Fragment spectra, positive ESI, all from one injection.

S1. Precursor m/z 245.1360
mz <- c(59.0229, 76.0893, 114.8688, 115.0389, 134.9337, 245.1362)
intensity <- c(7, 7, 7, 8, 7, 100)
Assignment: Not annotated. tR 30.7 min.

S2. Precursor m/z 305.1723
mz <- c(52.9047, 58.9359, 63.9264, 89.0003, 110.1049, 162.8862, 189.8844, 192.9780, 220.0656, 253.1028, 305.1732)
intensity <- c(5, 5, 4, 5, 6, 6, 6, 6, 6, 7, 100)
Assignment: Not annotated. tR 30.8 min.

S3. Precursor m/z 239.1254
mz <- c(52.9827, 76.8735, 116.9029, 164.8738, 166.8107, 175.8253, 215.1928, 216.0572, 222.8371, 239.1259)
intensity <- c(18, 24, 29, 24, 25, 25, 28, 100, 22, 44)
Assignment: Unassigned. tR 30.8 min.

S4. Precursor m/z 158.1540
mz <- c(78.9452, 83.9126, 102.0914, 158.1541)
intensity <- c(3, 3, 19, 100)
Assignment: C9H20NO+; most likely C9H19NO as [M+H]+. No structure assigned. tR 30.9 min.
Peaks: 102.0914: C5H12NO+ loss of C4H8; 158.1541: C9H20NO+ precursor

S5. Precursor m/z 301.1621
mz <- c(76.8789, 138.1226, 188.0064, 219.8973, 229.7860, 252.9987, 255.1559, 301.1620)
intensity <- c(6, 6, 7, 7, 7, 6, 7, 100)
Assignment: Unknown. tR 30.9 min.

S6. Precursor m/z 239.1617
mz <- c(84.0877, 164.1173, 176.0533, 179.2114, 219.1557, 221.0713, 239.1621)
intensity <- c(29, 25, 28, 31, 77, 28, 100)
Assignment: Unassigned. tR 31.0 min.

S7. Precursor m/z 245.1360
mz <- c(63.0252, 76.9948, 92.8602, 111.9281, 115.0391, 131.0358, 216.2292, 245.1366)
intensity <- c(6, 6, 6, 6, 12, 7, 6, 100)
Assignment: Unknown. tR 31.0 min.

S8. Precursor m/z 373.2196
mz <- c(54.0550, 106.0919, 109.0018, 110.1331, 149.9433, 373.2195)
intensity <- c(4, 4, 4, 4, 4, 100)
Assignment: Not annotated. tR 31.1 min.

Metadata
Sample metadata: method: laboratory 24; run type: blank
Dataset: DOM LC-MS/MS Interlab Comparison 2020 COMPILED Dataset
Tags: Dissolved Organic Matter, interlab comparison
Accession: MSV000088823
